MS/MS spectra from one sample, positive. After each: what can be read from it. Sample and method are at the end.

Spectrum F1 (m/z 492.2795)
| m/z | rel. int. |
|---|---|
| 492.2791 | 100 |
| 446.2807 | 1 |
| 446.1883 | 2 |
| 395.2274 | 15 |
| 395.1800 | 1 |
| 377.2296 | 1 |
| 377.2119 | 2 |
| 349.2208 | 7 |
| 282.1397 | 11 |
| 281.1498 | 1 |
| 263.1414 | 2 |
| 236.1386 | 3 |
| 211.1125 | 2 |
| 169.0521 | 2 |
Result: C22H39N5NaO6+; most likely C22H39N5O6 as [M+Na]+. No structure assigned. Estimated probability 0.92. It comes off at 12.8 min.
Fragment ions: 492.2791 C22H39N5NaO6+ precursor | 349.2208 C16H30N4NaO3+ | 282.1397 C8H20N5O6+ | 211.1125 C15H15O+

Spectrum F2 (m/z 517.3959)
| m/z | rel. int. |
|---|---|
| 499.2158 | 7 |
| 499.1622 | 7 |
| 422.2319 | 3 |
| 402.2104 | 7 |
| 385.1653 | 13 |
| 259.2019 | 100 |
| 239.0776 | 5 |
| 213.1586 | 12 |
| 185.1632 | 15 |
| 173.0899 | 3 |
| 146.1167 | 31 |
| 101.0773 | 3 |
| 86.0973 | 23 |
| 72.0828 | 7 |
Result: The ion is C26H53N4O6+. Likely class: Carboxylic acids and derivatives. Estimated probability 0.98. It comes off at 12.8 min.
Fragment ions: 259.2019 C13H27N2O3+ | 213.1586 C11H21N2O2+ | 86.0973 C5H12N+

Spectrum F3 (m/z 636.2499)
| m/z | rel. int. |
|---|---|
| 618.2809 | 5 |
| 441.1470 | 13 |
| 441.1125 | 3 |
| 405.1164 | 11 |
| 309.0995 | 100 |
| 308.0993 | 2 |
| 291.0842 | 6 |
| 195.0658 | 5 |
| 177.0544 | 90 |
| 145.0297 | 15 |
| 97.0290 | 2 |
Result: The ion is C27H42NO16+. Likely class: Cinnamic acids and derivatives. Estimated probability 1.00. It comes off at 12.7 min.
Fragment ions: 441.1470 C13H29O16+ | 195.0658 C10H11O4+ | 177.0544 C10H9O3+ | 145.0297 C9H5O2+

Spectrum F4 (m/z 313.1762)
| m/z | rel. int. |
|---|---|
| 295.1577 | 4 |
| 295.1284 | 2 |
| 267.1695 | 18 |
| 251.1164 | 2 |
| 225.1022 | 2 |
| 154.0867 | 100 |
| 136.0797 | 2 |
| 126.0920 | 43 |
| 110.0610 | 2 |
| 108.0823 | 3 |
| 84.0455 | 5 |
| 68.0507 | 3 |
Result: C15H25N2O5+; most likely C15H24N2O5 as [M+H]+. No structure assigned. Likely class: Carboxylic acids and derivatives. Estimated probability 0.96. It comes off at 12.7 min.
Fragment ions: 267.1695 C14H23N2O3+ | 154.0867 C8H12NO2+ | 126.0920 C7H12NO+ | 84.0455 C4H6NO+

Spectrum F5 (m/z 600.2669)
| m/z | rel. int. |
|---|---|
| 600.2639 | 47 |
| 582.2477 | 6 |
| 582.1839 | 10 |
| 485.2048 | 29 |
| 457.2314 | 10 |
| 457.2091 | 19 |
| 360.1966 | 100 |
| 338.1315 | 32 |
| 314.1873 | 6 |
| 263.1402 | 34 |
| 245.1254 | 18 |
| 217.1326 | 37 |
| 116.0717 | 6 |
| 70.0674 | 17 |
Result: C29H38N5O9+; most likely C29H37N5O9 as [M+H]+. No structure assigned. Likely class: Polypeptides. Estimated probability 0.95. It comes off at 12.6 min.
Structure candidates for C29H37N5O9 [M+H]+, most likely first: 0.13 O=C(O)CCC(NC(=O)C1CCC(=O)N1)C(=O)N1CCCC1C(=O)NC(Cc1ccccc1)C(=O)N1CCCC1C(=O)O (in silico) | 0.87 other
Fragment ions: 600.2639 C29H38N5O9+ precursor | 485.2048 C24H29N4O7+ | 457.2091 C23H29N4O6+ | 338.1315 C10H20N5O8+ | 314.1873 C18H24N3O2+ | 263.1402 C14H19N2O3+ | 245.1254 C9H17N4O4+ | 116.0717 C5H10NO2+

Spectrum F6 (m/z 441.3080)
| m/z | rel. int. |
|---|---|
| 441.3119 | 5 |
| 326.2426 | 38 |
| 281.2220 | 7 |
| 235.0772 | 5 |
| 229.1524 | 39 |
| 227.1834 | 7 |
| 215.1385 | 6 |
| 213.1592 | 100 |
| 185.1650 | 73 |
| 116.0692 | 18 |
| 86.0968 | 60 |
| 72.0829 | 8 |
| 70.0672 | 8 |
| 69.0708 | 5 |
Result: C22H41N4O5+; most likely C22H40N4O5 as [M+H]+. No structure assigned. Estimated probability 0.95. It comes off at 12.7 min.
Fragment ions: 441.3119 C22H41N4O5+ precursor | 326.2426 C17H32N3O3+ | 281.2220 C16H29N2O2+ | 235.0772 C16H11O2+ | 215.1385 C10H19N2O3+ | 213.1592 C11H21N2O2+ | 185.1650 C10H21N2O+ | 86.0968 C5H12N+ | 69.0708 C5H9+

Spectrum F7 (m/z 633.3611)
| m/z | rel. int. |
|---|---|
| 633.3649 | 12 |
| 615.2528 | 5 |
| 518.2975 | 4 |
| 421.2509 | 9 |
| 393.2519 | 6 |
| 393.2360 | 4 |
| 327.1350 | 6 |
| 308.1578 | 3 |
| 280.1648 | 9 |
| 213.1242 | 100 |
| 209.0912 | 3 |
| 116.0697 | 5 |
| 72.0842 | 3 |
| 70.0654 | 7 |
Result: C31H49N6O8+; most likely C31H48N6O8 as [M+H]+. No structure assigned. Likely class: Polypeptides. Estimated probability 0.95. It comes off at 12.7 min.
Structure candidates for C31H48N6O8 [M+H]+, most likely first: 0.15 CCC(C)C(NC(=O)C(NC(=O)C1CCCN1C(=O)C1CCC(=O)N1)C(C)C)C(=O)N1CCCC1C(=O)N1CCCC1C(=O)O (in silico) | 0.04 CC(C)CC(NC(=O)C(NC(=O)C1CCCN1C(=O)C1CCC(=O)N1)C(C)C)C(=O)N1CCCC1C(=O)N1CCCC1C(=O)O (in silico) | 0.81 other
Fragment ions: 633.3649 C31H49N6O8+ precursor | 518.2975 C26H40N5O6+ | 421.2509 C26H33N2O3+ | 213.1242 C10H17N2O3+ | 70.0654 C4H8N+

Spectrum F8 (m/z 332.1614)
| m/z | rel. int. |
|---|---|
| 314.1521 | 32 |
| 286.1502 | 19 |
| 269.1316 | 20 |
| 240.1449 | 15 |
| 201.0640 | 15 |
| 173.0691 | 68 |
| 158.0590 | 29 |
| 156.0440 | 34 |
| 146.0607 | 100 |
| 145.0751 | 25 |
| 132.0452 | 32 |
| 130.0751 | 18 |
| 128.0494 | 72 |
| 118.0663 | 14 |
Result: Level 4: C15H26NO5P | [M+H]+. It comes off at 12.8 min.
Fragment ions: 314.1521 C15H25NO4P+ | 269.1316 C14H22O3P+ | 158.0590 C3H13NO4P+ | 156.0440 C10H6NO+ | 146.0607 C9H8NO+ | 132.0452 C8H6NO+ | 128.0494 C9H6N+ | 118.0663 C8H8N+

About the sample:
Source given for the study: vinegar
Instrument: Agilent 5977B,  TripleTOF5600
Run details: material: commercial vinegar
Dataset: Comprehensive Metabolomic Comparison of Five Cereal Vinegars Using Non-Targeted and Chemical Isotope Labeling LC-MS Analysis
Keywords: GC-MS, LC-MS
MassIVE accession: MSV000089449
